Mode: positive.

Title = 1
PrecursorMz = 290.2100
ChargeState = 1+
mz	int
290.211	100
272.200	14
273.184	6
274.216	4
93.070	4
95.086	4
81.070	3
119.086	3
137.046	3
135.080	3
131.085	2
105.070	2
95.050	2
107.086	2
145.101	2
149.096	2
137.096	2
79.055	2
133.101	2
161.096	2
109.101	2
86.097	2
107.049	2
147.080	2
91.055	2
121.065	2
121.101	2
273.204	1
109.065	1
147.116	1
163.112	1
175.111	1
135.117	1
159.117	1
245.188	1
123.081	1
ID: Ion formula probably C18H28NO2+. Retention time: 3.6 min.
Peak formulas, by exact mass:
  290.211 C18H28NO2+ precursor
  273.184 C18H25O2+
  272.200 C18H26NO+
  175.111 C12H15O+
  163.112 C11H15O+
  161.096 C11H13O+
  159.117 C12H15+
  149.096 C10H13O+
  147.116 C11H15+
  147.080 C10H11O+
  145.101 C11H13+
  137.096 C9H13O+
  135.117 C10H15+
  135.080 C9H11O+
  131.085 C10H11+
  123.081 C8H11O+
  121.101 C9H13+
  121.065 C8H9O+
  119.086 C9H11+
  109.101 C8H13+
  109.065 C7H9O+
  107.086 C8H11+
  107.049 C7H7O+
  105.070 C8H9+
  95.086 C7H11+
  95.050 C6H7O+
  93.070 C7H9+
  91.055 C7H7+
  86.097 C5H12N+
  81.070 C6H9+
  79.055 C6H7+

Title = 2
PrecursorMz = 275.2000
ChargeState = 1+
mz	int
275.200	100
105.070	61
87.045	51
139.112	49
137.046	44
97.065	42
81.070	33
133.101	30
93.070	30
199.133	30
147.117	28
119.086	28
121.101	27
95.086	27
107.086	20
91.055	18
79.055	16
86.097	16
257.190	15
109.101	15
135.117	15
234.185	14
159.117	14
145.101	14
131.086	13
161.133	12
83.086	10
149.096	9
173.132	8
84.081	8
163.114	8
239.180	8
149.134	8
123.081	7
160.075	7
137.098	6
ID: Formula only (level 4): ion C18H27O2+; adduct uncertain. Retention time: 3.6 min.
Peak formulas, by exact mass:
  275.200 C18H27O2+ precursor
  257.190 C18H25O+
  239.180 C18H23+
  173.132 C13H17+
  161.133 C12H17+
  159.117 C12H15+
  149.096 C10H13O+
  147.117 C11H15+
  145.101 C11H13+
  139.112 C9H15O+
  135.117 C10H15+
  131.086 C10H11+
  123.081 C8H11O+
  121.101 C9H13+
  119.086 C9H11+
  109.101 C8H13+
  107.086 C8H11+
  105.070 C8H9+
  97.065 C6H9O+
  95.086 C7H11+
  93.070 C7H9+
  91.055 C7H7+
  87.045 C4H7O2+
  83.086 C6H11+
  81.070 C6H9+
  79.055 C6H7+

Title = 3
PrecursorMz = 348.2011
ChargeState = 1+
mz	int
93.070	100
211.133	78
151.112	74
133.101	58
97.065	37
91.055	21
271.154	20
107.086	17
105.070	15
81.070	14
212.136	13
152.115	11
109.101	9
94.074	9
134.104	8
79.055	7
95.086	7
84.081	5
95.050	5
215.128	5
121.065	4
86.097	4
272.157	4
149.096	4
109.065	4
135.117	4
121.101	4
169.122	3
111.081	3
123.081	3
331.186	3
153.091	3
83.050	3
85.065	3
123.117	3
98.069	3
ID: C16H30NO7+; most likely C16H26O7 as [M+NH4]+. No structure assigned. Retention time: 3.6 min.
Peak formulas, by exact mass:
  271.154 C14H23O5+
  215.128 C11H19O4+
  211.133 C12H19O3+
  151.112 C10H15O+
  121.065 C8H9O+
  109.101 C8H13+
  107.086 C8H11+
  105.070 C8H9+
  97.065 C6H9O+
  95.086 C7H11+
  95.050 C6H7O+
  93.070 C7H9+
  91.055 C7H7+
  81.070 C6H9+
  79.055 C6H7+

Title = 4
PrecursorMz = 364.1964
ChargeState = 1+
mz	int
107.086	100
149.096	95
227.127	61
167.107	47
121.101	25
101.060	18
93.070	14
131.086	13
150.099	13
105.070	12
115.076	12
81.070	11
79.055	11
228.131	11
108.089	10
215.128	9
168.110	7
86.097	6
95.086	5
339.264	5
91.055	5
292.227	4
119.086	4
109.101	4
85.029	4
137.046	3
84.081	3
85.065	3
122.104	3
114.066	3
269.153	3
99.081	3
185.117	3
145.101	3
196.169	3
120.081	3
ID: C16H30NO8+; most likely C16H26O8 as [M+NH4]+. No structure assigned. Retention time: 3.6 min.
Peak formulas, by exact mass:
  227.127 C12H19O4+
  215.128 C11H19O4+
  167.107 C10H15O2+
  149.096 C10H13O+
  131.086 C10H11+
  121.101 C9H13+
  119.086 C9H11+
  115.076 C6H11O2+
  107.086 C8H11+
  105.070 C8H9+
  101.060 C5H9O2+
  95.086 C7H11+
  93.070 C7H9+
  91.055 C7H7+
  81.070 C6H9+
  79.055 C6H7+

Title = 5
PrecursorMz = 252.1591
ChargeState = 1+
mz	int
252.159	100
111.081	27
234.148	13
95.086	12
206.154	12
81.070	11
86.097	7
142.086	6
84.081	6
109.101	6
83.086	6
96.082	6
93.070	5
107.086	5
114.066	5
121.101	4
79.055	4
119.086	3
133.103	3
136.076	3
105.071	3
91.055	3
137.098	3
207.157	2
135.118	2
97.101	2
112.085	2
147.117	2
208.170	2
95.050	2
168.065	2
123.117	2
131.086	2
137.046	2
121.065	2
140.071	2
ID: C14H22NO3+; most likely C14H21NO3 as [M+H]+. No structure assigned. Retention time: 3.7 min.
Peak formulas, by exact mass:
  252.159 C14H22NO3+ precursor
  234.148 C14H20NO2+
  208.170 C13H22NO+
  206.154 C13H20NO+
  168.065 C8H10NO3+
  147.117 C11H15+
  142.086 C7H12NO2+
  140.071 C7H10NO2+
  136.076 C8H10NO+
  131.086 C10H11+
  123.117 C9H15+
  121.101 C9H13+
  121.065 C8H9O+
  119.086 C9H11+
  111.081 C7H11O+
  109.101 C8H13+
  107.086 C8H11+
  97.101 C7H13+
  95.086 C7H11+
  95.050 C6H7O+
  93.070 C7H9+
  91.055 C7H7+
  86.097 C5H12N+
  84.081 C5H10N+
  83.086 C6H11+
  81.070 C6H9+
  79.055 C6H7+

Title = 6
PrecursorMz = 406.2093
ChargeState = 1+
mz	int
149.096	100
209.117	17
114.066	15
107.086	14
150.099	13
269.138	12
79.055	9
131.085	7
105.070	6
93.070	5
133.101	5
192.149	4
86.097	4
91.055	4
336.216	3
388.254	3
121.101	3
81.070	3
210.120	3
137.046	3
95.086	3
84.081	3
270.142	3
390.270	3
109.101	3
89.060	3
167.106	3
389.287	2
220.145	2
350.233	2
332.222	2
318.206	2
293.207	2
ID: C18H32NO9+; most likely C18H28O9 as [M+NH4]+. No structure assigned. Retention time: 3.7 min.
Structure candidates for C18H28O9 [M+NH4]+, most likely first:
  CC(=O)OCC(OC(C)=O)C1(C)CCC(C(C)(COC(C)=O)OC(C)=O)O1, p=11%
  other, p=89%
Peak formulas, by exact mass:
  269.138 C14H21O5+
  209.117 C12H17O3+
  149.096 C10H13O+
  131.085 C10H11+
  107.086 C8H11+
  105.070 C8H9+
  93.070 C7H9+
  79.055 C6H7+

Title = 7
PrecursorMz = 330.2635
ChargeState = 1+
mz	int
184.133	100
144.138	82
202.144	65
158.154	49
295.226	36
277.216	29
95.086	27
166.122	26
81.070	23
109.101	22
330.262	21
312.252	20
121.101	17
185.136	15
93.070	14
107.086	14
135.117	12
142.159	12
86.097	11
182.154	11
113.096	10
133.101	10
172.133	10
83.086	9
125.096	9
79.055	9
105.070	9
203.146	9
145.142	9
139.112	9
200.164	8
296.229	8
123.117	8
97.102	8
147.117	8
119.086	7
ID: Composition C18H36NO4+; not identified further. Retention time: 3.7 min.
Peak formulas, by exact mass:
  330.262 C18H36NO4+ precursor
  295.226 C18H31O3+
  277.216 C18H29O2+
  202.144 C10H20NO3+
  200.164 C11H22NO2+
  184.133 C10H18NO2+
  182.154 C11H20NO+
  172.133 C9H18NO2+
  166.122 C10H16NO+
  158.154 C9H20NO+
  147.117 C11H15+
  144.138 C8H18NO+
  142.159 C9H20N+
  139.112 C9H15O+
  135.117 C10H15+
  125.096 C8H13O+
  123.117 C9H15+
  121.101 C9H13+
  119.086 C9H11+
  113.096 C7H13O+
  109.101 C8H13+
  107.086 C8H11+
  105.070 C8H9+
  97.102 C7H13+
  95.086 C7H11+
  93.070 C7H9+
  86.097 C5H12N+
  83.086 C6H11+
  81.070 C6H9+
  79.055 C6H7+

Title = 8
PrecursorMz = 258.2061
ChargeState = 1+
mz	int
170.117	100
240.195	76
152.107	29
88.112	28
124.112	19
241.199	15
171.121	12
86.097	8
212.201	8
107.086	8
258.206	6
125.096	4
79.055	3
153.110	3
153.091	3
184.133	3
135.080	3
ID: C14H28NO3+; most likely C14H27NO3 as [M+H]+. No structure assigned. Likely class: Fatty Acyls. Retention time: 3.7 min.
Structure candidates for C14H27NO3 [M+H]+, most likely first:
  9-oxo-9-(pentylamino)nonanoic acid, CCCCCNC(=O)CCCCCCCC(=O)O, p=26%
  CCC(C)CNC(=O)CCCCCCCC(=O)O (in silico), p=7%
  other, p=67%
Peak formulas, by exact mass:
  258.206 C14H28NO3+ precursor
  240.195 C14H26NO2+
  212.201 C13H26NO+
  170.117 C9H16NO2+
  125.096 C8H13O+
  124.112 C8H14N+
  107.086 C8H11+
  88.112 C5H14N+
  86.097 C5H12N+

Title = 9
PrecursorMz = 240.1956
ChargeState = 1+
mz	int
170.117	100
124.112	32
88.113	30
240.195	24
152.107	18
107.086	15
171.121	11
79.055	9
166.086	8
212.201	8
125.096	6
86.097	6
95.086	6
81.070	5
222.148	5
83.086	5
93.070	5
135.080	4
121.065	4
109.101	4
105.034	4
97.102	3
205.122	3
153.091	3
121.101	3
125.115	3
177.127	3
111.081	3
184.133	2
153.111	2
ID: Composition C14H26NO2+; not identified further. Retention time: 3.7 min.
Structure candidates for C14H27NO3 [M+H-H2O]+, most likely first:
  9-oxo-9-(pentylamino)nonanoic acid, CCCCCNC(=O)CCCCCCCC(=O)O, p=9%
  CCC(C)CNC(=O)CCCCCCCC(=O)O (in silico), p=5%
  other, p=86%
Peak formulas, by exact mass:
  240.195 C14H26NO2+ precursor
  212.201 C13H26NO+
  170.117 C9H16NO2+
  152.107 C9H14NO+
  125.096 C8H13O+
  124.112 C8H14N+
  107.086 C8H11+
  95.086 C7H11+
  93.070 C7H9+
  88.113 C5H14N+
  86.097 C5H12N+
  83.086 C6H11+
  81.070 C6H9+
  79.055 C6H7+

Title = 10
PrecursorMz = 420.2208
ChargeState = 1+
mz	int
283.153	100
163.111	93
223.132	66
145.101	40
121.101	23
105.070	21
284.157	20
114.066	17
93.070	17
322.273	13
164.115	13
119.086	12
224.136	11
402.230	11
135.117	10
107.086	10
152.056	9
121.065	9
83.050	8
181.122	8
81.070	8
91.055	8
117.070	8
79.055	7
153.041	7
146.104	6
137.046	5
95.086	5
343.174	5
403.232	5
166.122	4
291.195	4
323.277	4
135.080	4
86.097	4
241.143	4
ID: C19H34NO9+; most likely C19H30O9 as [M+NH4]+. No structure assigned. Retention time: 3.7 min.
Structure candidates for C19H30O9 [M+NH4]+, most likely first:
  CC(=O)OCC(OC(C)=O)C(OC(C)=O)C1OC(C)(C)CC(OC(C)=O)C1C, p=7%
  CCC(OC(C)=O)C(C)C1OC(OC(C)=O)(C(=O)OC)CC(OC(C)=O)C1C, p=3%
  other, p=90%
Peak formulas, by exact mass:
  343.174 C17H27O7+
  291.195 C18H27O3+
  283.153 C15H23O5+
  223.132 C13H19O3+
  181.122 C11H17O2+
  163.111 C11H15O+
  153.041 C4H9O6+
  152.056 C4H10NO5+
  145.101 C11H13+
  135.117 C10H15+
  135.080 C9H11O+
  121.101 C9H13+
  121.065 C8H9O+
  119.086 C9H11+
  117.070 C9H9+
  107.086 C8H11+
  105.070 C8H9+
  95.086 C7H11+
  93.070 C7H9+
  91.055 C7H7+
  83.050 C5H7O+
  81.070 C6H9+
  79.055 C6H7+

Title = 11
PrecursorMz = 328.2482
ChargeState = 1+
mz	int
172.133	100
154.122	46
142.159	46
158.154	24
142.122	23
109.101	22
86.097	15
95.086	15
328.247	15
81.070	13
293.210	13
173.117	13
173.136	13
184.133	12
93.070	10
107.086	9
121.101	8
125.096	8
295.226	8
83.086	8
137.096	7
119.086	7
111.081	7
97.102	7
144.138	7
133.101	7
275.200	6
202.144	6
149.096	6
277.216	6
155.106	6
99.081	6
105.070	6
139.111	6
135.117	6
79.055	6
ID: Composition C18H34NO4+; not identified further. Retention time: 3.7 min.
Peak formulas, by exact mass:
  328.247 C18H34NO4+ precursor
  275.200 C18H27O2+
  202.144 C10H20NO3+
  184.133 C10H18NO2+
  173.117 C9H17O3+
  172.133 C9H18NO2+
  158.154 C9H20NO+
  155.106 C9H15O2+
  154.122 C9H16NO+
  149.096 C10H13O+
  144.138 C8H18NO+
  142.159 C9H20N+
  142.122 C8H16NO+
  139.111 C9H15O+
  137.096 C9H13O+
  135.117 C10H15+
  125.096 C8H13O+
  121.101 C9H13+
  119.086 C9H11+
  111.081 C7H11O+
  109.101 C8H13+
  107.086 C8H11+
  105.070 C8H9+
  99.081 C6H11O+
  97.102 C7H13+
  95.086 C7H11+
  93.070 C7H9+
  86.097 C5H12N+
  83.086 C6H11+
  81.070 C6H9+
  79.055 C6H7+

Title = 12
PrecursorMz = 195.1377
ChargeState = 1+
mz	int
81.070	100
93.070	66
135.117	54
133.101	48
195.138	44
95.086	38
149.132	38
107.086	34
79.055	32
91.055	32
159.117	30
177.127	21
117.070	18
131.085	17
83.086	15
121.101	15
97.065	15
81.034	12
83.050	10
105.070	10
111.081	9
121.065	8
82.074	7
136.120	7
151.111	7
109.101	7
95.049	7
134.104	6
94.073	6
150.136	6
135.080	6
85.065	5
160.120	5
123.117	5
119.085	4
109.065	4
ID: Composition C12H19O2+; not identified further. Retention time: 3.7 min.
Peak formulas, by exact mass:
  195.138 C12H19O2+ precursor
  177.127 C12H17O+
  159.117 C12H15+
  151.111 C10H15O+
  149.132 C11H17+
  135.117 C10H15+
  135.080 C9H11O+
  131.085 C10H11+
  123.117 C9H15+
  121.101 C9H13+
  121.065 C8H9O+
  119.085 C9H11+
  117.070 C9H9+
  111.081 C7H11O+
  109.101 C8H13+
  107.086 C8H11+
  105.070 C8H9+
  97.065 C6H9O+
  95.086 C7H11+
  95.049 C6H7O+
  93.070 C7H9+
  91.055 C7H7+
  85.065 C5H9O+
  83.086 C6H11+
  83.050 C5H7O+
  81.070 C6H9+
  81.034 C5H5O+
  79.055 C6H7+

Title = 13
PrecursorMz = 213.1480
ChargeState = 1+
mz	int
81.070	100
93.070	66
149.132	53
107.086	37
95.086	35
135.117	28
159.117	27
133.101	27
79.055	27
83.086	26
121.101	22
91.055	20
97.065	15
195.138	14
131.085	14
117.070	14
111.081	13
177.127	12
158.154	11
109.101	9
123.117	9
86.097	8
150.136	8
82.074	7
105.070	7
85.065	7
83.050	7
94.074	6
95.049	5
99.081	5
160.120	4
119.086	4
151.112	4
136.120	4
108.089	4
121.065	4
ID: Composition C12H21O3+; not identified further. Retention time: 3.8 min.
Peak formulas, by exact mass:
  195.138 C12H19O2+
  177.127 C12H17O+
  159.117 C12H15+
  149.132 C11H17+
  135.117 C10H15+
  131.085 C10H11+
  123.117 C9H15+
  121.101 C9H13+
  117.070 C9H9+
  111.081 C7H11O+
  109.101 C8H13+
  107.086 C8H11+
  105.070 C8H9+
  99.081 C6H11O+
  97.065 C6H9O+
  95.086 C7H11+
  95.049 C6H7O+
  93.070 C7H9+
  91.055 C7H7+
  85.065 C5H9O+
  83.086 C6H11+
  83.050 C5H7O+
  81.070 C6H9+
  79.055 C6H7+

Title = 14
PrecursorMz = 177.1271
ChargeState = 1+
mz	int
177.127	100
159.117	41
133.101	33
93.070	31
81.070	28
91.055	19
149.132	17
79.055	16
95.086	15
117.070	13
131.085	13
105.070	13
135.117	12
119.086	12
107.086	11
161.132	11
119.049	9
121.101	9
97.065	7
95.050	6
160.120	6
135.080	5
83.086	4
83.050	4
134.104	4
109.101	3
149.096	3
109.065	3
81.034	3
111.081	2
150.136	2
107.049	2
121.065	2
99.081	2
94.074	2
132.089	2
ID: Composition C12H17O+; not identified further. Co-elutes with scan 12, which gives this ion as a fragment: possibly formed in the source. Retention time: 3.8 min.
Peak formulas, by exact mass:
  177.127 C12H17O+ precursor
  159.117 C12H15+
  149.132 C11H17+
  149.096 C10H13O+
  135.117 C10H15+
  135.080 C9H11O+
  131.085 C10H11+
  121.101 C9H13+
  121.065 C8H9O+
  119.086 C9H11+
  119.049 C8H7O+
  117.070 C9H9+
  111.081 C7H11O+
  109.101 C8H13+
  109.065 C7H9O+
  107.086 C8H11+
  107.049 C7H7O+
  105.070 C8H9+
  99.081 C6H11O+
  97.065 C6H9O+
  95.086 C7H11+
  95.050 C6H7O+
  93.070 C7H9+
  91.055 C7H7+
  83.086 C6H11+
  83.050 C5H7O+
  81.070 C6H9+
  81.034 C5H5O+
  79.055 C6H7+

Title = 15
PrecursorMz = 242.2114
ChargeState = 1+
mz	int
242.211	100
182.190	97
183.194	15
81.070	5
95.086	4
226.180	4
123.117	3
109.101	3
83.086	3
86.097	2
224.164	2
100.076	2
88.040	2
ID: Composition C14H28NO2+; not identified further. Retention time: 3.8 min.
Peak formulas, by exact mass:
  242.211 C14H28NO2+ precursor
  182.190 C12H24N+
  95.086 C7H11+
  81.070 C6H9+

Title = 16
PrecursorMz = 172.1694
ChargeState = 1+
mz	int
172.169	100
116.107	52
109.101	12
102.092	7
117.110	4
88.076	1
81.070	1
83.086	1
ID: C10H22NO+; most likely C10H21NO as [M+H]+. No structure assigned. Retention time: 3.8 min.
Peak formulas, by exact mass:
  172.169 C10H22NO+ precursor
  116.107 C6H14NO+
  109.101 C8H13+
  102.092 C5H12NO+

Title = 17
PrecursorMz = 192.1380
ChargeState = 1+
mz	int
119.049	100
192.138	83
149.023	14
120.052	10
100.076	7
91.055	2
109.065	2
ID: Composition C12H18NO+; not identified further. Likely class: Benzene and substituted derivatives. Retention time: 3.8 min.
Peak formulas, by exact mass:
  192.138 C12H18NO+ precursor
  119.049 C8H7O+
  100.076 C5H10NO+

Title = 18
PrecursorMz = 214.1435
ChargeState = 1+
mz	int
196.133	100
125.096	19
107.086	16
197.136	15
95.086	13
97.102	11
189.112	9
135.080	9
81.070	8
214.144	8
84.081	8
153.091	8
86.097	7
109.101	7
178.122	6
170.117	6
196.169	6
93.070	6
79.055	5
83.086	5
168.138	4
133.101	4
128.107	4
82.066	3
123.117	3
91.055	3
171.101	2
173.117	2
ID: Composition C11H20NO3+; not identified further. Retention time: 3.9 min.
Peak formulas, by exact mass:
  214.144 C11H20NO3+ precursor
  196.133 C11H18NO2+
  178.122 C11H16NO+
  170.117 C9H16NO2+
  168.138 C10H18NO+
  153.091 C9H13O2+
  135.080 C9H11O+
  125.096 C8H13O+
  109.101 C8H13+
  107.086 C8H11+
  97.102 C7H13+
  95.086 C7H11+
  93.070 C7H9+
  86.097 C5H12N+
  84.081 C5H10N+
  83.086 C6H11+
  81.070 C6H9+
  79.055 C6H7+

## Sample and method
Source: Homo sapiens
Acquired on: Q Exactive
Preparation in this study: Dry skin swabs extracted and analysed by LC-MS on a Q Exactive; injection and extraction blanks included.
Study design: Skin swabs from the left hip of two human corpses were collected at multiple time points during a forensic decomposition study. The design follows days since placement and the transition before and after body rupture.
Material: skin swab, left hip (dry swab)
Clinical group: post rupture
Time: 18 days since placement
Study: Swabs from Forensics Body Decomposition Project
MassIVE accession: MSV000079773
